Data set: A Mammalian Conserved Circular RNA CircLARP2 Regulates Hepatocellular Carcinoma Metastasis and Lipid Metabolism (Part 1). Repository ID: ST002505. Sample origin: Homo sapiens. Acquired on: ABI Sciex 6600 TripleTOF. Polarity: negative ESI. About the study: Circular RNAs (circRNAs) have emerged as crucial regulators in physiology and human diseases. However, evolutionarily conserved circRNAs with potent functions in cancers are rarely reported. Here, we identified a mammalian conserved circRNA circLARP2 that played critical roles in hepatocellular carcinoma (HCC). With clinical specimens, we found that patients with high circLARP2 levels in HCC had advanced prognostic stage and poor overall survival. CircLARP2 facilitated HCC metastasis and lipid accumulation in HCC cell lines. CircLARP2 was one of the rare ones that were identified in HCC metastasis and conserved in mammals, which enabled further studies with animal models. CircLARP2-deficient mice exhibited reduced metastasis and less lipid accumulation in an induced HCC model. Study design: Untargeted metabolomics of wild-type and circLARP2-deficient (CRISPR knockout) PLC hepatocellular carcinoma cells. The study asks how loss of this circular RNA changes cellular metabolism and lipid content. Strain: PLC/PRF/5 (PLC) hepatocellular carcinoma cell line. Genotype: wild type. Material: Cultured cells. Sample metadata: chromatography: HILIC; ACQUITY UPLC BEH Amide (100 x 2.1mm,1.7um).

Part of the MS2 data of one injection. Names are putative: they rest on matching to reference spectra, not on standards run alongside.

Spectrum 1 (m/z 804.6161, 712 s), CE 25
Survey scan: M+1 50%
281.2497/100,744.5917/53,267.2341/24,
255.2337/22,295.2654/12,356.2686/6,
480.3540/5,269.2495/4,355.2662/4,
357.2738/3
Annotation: C44H87NO9P-; most likely C43H86NO7P as [M+HCOO]-. No structure assigned. Likely class: Glycerophospholipids.
Peak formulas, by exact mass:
255.2337 C16H31O2-
267.2341 C17H31O2-
269.2495 C17H33O2-
281.2497 C18H33O2-
295.2654 C19H35O2-
744.5917 C42H83NO7P-

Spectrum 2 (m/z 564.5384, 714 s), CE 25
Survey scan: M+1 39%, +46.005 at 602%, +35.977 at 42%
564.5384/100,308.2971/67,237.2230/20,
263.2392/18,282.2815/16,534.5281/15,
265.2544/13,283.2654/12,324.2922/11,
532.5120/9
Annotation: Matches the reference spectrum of Cer 36:1;O2: C36H71NO3, ion [M-H]-. (ceramide).
Peak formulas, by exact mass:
237.2230 C16H29O-
263.2392 C18H31O-
265.2544 C18H33O-
282.2815 C18H36NO-
283.2654 C18H35O2-
308.2971 C20H38NO-
324.2922 C20H38NO2-
532.5120 C35H66NO2-
534.5281 C35H68NO2-
564.5384 C36H70NO3- (precursor)

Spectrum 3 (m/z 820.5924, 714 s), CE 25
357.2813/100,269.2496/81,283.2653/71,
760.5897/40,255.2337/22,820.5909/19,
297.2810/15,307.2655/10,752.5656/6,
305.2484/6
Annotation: C47H83NO8P-; most likely C47H84NO8P as [M-H]-. No structure assigned. Likely class: Glycerophospholipids.
Peak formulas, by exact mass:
255.2337 C16H31O2-
269.2496 C17H33O2-
283.2653 C18H35O2-
297.2810 C19H37O2-
307.2655 C20H35O2-
357.2813 C24H37O2-
820.5909 C47H83NO8P- (precursor)

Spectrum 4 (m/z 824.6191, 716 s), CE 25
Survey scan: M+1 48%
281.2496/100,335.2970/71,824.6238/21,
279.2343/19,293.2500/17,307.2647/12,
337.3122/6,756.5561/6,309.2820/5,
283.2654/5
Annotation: C47H87NO8P-; most likely C47H88NO8P as [M-H]-. No structure assigned. Likely class: Glycerophospholipids.
Peak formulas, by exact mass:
279.2343 C18H31O2-
281.2496 C18H33O2-
283.2654 C18H35O2-
293.2500 C19H33O2-
307.2647 C20H35O2-
335.2970 C22H39O2-
337.3122 C22H41O2-
756.5561 C42H79NO8P-
824.6238 C47H87NO8P- (precursor)
Candidates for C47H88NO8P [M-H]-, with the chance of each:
CCCCCC=CCC=CCCCCCCCCCCCC(=O)OCC(COP(=O)(O)OCCN(C)C)OC(=O)CCCCCCCCCC=CCCCCCC 12%
CCCCCC=CCC=CCCCCCCCCCCCC(=O)OC(COC(=O)CCCCCCCC=CCCCCCCCC)COP(=O)(O)OCCN(C)C 10%
none of these 78%

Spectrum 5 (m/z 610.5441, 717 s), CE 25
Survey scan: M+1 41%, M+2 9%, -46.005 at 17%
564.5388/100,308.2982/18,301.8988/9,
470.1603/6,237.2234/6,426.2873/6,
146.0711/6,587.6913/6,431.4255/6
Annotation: Composition C37H72NO5-; not identified further. Likely class: Sphingolipids.
Peak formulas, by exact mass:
237.2234 C16H29O-
564.5388 C36H70NO3-

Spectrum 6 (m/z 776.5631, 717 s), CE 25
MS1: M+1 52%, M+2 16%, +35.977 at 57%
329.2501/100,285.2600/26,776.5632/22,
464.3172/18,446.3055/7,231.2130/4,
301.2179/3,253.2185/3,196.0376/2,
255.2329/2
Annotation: Composition C45H79NO7P-; not identified further. Likely class: Glycerophospholipids.
Peak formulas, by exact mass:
231.2130 C17H27-
285.2600 C21H33-
329.2501 C22H33O2-
446.3055 C23H45NO5P-
464.3172 C23H47NO6P-
776.5632 C45H79NO7P- (precursor)

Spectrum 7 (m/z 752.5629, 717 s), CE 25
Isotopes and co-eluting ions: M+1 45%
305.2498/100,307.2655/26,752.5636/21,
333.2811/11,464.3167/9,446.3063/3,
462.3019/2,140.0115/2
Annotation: Composition C43H79NO7P-; not identified further. Likely class: Glycerophospholipids.
Peak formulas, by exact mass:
305.2498 C20H33O2-
307.2655 C20H35O2-
333.2811 C22H37O2-
464.3167 C23H47NO6P-
752.5636 C43H79NO7P- (precursor)

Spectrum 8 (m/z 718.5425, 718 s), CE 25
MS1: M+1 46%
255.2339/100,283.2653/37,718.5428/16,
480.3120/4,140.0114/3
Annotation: PE 16:0_18:0, C39H78NO8P, [M-H]-; phosphatidylethanolamine by its class-specific fragments. The spectrum gives chain length, not branching or attachment site.
Peak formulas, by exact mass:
255.2339 C16H31O2-
283.2653 C18H35O2-
718.5428 C39H77NO8P- (precursor)

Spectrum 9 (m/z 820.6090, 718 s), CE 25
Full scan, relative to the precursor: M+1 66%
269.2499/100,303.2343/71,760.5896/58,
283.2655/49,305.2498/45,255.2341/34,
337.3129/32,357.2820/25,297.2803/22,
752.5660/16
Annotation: Level 3: PC 35:0 | C43H86NO8P | [M+HCOO]-.
Peak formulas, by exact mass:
255.2341 C16H31O2-
269.2499 C17H33O2-
283.2655 C18H35O2-
297.2803 C19H37O2-
303.2343 C20H31O2-
305.2498 C20H33O2-
337.3129 C22H41O2-
357.2820 C24H37O2-
760.5896 C42H83NO8P-

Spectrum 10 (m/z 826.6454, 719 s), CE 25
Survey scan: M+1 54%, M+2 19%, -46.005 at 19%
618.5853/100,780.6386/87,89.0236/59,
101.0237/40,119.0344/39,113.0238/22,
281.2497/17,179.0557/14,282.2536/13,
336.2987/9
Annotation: Composition C47H88NO10-; not identified further.
Peak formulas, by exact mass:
179.0557 C6H11O6-
281.2497 C18H33O2-
618.5853 C40H76NO3-
780.6386 C46H86NO8-

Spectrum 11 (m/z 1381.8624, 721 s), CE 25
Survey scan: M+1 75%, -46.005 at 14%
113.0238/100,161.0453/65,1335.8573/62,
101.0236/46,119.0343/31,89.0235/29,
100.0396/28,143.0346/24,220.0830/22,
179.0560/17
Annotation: Composition C69H125N2O25-; not identified further. Likely class: Sphingolipids.
Peak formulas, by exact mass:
113.0238 C5H5O3-
143.0346 C6H7O4-
161.0453 C6H9O5-
179.0560 C6H11O6-
220.0830 C8H14NO6-
1335.8573 C68H123N2O23-

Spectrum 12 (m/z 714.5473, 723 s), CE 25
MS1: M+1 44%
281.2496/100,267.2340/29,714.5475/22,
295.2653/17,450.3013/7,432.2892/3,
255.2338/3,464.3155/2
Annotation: Composition C40H77NO7P-; not identified further. Likely class: Glycerophospholipids.
Peak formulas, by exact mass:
267.2340 C17H31O2-
281.2496 C18H33O2-
295.2653 C19H35O2-
450.3013 C22H45NO6P-
714.5475 C40H77NO7P- (precursor)

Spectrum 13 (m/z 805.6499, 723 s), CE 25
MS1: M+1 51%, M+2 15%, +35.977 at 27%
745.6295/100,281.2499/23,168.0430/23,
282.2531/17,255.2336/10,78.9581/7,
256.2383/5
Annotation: [M+HCOO]- of SM 38:0;O2, C43H89N2O6P (rule-based lipid annotation).
Peak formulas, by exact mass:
168.0430 C4H11NO4P-
255.2336 C16H31O2-
281.2499 C18H33O2-

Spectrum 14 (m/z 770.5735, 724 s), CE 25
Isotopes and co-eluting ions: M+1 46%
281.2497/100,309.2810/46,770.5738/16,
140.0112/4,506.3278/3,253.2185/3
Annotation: Fragments are those of a phosphatidylethanolamine. Mass fits PE 18:1_20:1, C43H82NO8P, as [M-H]-. Chain lengths come from the fragments; sn-positions and double-bond positions are open.
Peak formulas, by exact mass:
281.2497 C18H33O2-
309.2810 C20H37O2-
770.5738 C43H81NO8P- (precursor)

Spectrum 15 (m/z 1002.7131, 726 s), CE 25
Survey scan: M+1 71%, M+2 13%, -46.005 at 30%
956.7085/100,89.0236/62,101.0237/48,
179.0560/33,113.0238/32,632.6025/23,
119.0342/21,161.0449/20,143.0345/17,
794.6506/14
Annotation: Composition C54H100NO15-; not identified further. Likely class: Sphingolipids.
Peak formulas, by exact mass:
143.0345 C6H7O4-
179.0560 C6H11O6-
632.6025 C41H78NO3-
956.7085 C53H98NO13-

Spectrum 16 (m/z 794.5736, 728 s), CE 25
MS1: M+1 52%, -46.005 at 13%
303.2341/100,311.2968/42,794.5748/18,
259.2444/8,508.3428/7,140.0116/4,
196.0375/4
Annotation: PE 20:0_20:4, C45H82NO8P, [M-H]-; phosphatidylethanolamine by its class-specific fragments.
Peak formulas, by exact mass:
140.0116 C2H7NO4P-
259.2444 C19H31-
303.2341 C20H31O2-
311.2968 C20H39O2-
508.3428 C25H51NO7P-
794.5748 C45H81NO8P- (precursor)

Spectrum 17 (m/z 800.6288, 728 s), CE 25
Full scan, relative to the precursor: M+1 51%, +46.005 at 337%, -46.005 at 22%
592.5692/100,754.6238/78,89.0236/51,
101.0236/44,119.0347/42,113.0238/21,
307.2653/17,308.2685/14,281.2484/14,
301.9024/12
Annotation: Composition C45H86NO10-; not identified further.
Peak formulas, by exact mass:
113.0238 C5H5O3-
119.0347 C4H7O4-
307.2653 C20H35O2-
592.5692 C38H74NO3-
754.6238 C44H84NO8-

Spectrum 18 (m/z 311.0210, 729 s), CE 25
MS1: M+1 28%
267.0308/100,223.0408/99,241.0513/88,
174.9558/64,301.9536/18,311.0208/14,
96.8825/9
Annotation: C16H7O7-; most likely C16H8O7 as [M-H]-. No structure assigned.
Candidates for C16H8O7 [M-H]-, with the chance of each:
5-hydroxyanthraquinone-1,3-dicarboxylic acid, O=C(O)c1cc(C(=O)O)c2c(c1)C(=O)c1c(O)cccc1C2=O 11%
none of these 89%

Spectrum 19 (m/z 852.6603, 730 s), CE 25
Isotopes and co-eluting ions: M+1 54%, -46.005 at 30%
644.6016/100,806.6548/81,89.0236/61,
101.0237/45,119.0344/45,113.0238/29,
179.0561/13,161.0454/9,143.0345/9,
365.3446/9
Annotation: Composition C49H90NO10-; not identified further. Likely class: Sphingolipids.
Peak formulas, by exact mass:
119.0344 C4H7O4-
143.0345 C6H7O4-
161.0454 C6H9O5-
179.0561 C6H11O6-
365.3446 C24H45O2-
644.6016 C42H78NO3-
806.6548 C48H88NO8-

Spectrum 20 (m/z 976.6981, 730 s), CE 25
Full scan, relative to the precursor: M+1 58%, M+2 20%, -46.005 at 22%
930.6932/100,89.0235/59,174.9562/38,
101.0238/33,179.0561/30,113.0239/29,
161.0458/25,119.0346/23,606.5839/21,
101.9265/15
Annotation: Composition C52H98NO15-; not identified further. Likely class: Sphingolipids.
Peak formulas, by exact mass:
101.0238 C4H5O3-
113.0239 C5H5O3-
119.0346 C4H7O4-
161.0458 C6H9O5-
179.0561 C6H11O6-
606.5839 C39H76NO3-
930.6932 C51H96NO13-

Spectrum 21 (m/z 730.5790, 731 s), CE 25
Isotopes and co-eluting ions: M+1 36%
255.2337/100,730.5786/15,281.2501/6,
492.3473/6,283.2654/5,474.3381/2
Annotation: Composition C41H81NO7P-; not identified further. Likely class: Glycerophospholipids.
Peak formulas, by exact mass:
255.2337 C16H31O2-
281.2501 C18H33O2-
283.2654 C18H35O2-
492.3473 C25H51NO6P-
730.5786 C41H81NO7P- (precursor)

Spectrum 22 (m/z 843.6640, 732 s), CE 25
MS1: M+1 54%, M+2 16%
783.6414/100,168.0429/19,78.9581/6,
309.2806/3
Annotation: Fragments are those of a sphingomyelin. Mass fits SM 41:2;O2, C46H91N2O6P, as [M+HCOO]-.
Peak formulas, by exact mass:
168.0429 C4H11NO4P-
783.6414 C45H88N2O6P-

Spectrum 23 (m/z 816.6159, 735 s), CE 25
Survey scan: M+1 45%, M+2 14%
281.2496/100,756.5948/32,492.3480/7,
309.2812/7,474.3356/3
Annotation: C45H87NO9P-; most likely C44H86NO7P as [M+HCOO]-. No structure assigned. Likely class: Glycerophospholipids.
Peak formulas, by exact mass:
281.2496 C18H33O2-
309.2812 C20H37O2-
492.3480 C25H51NO6P-
756.5948 C43H83NO7P-

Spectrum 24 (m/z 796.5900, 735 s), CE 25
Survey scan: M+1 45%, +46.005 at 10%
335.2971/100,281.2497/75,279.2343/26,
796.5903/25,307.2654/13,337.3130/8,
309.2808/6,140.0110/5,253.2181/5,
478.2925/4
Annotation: Head-group and chain ions give phosphatidylethanolamine: PE 18:1_22:2, C45H84NO8P, [M-H]-.
Peak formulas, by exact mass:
253.2181 C16H29O2-
279.2343 C18H31O2-
281.2497 C18H33O2-
307.2654 C20H35O2-
309.2808 C20H37O2-
335.2971 C22H39O2-
337.3130 C22H41O2-
796.5903 C45H83NO8P- (precursor)

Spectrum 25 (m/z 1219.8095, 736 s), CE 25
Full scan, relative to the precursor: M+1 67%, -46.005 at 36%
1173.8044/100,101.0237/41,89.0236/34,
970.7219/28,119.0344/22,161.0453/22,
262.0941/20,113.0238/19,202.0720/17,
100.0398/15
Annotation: Composition C63H115N2O20-; not identified further. Likely class: Sphingolipids.
Peak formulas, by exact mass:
100.0398 C4H6NO2-
113.0238 C5H5O3-
119.0344 C4H7O4-
161.0453 C6H9O5-
202.0720 C8H12NO5-
262.0941 C10H16NO7-
970.7219 C54H100NO13-
1173.8044 C62H113N2O18-

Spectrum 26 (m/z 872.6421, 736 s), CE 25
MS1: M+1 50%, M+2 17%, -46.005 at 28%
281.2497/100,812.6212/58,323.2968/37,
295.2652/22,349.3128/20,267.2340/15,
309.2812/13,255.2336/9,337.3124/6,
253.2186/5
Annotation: Fragments are those of a phosphatidylcholine. Mass fits PC 39:2, C47H90NO8P, as [M+HCOO]-.
Peak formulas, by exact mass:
253.2186 C16H29O2-
255.2336 C16H31O2-
267.2340 C17H31O2-
281.2497 C18H33O2-
295.2652 C19H35O2-
309.2812 C20H37O2-
323.2968 C21H39O2-
337.3124 C22H41O2-
349.3128 C23H41O2-
812.6212 C46H87NO8P-

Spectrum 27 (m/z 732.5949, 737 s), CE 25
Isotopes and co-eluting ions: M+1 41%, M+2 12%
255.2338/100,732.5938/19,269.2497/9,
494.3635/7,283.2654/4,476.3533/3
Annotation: Composition C41H83NO7P-; not identified further. Likely class: Glycerophospholipids.
Peak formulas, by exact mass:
255.2338 C16H31O2-
269.2497 C17H33O2-
494.3635 C25H53NO6P-
732.5938 C41H83NO7P- (precursor)

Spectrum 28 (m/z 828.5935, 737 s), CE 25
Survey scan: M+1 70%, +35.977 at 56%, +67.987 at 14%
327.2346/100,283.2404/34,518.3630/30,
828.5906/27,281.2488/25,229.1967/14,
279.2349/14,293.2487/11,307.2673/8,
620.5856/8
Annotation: C49H83NO7P-; most likely C49H84NO7P as [M-H]-. No structure assigned. Likely class: Glycerophospholipids.
Peak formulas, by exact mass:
229.1967 C17H25-
281.2488 C18H33O2-
293.2487 C19H33O2-
327.2346 C22H31O2-
518.3630 C27H53NO6P-
828.5906 C49H83NO7P- (precursor)

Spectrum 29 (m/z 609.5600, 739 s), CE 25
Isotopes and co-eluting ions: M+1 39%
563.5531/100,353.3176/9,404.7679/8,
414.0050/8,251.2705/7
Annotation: Composition C37H73N2O4-; not identified further. Likely class: Fatty Acyls.
Peak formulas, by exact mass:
353.3176 C21H41N2O2-
563.5531 C36H71N2O2-

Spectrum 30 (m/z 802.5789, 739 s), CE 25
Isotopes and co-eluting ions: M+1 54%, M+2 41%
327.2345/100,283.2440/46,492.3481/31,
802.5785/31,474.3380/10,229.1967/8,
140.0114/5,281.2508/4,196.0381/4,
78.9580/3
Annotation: Composition C47H81NO7P-; not identified further. Likely class: Glycerophospholipids.
Peak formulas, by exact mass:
140.0114 C2H7NO4P-
229.1967 C17H25-
283.2440 C21H31-
327.2345 C22H31O2-
474.3380 C25H49NO5P-
492.3481 C25H51NO6P-
802.5785 C47H81NO7P- (precursor)
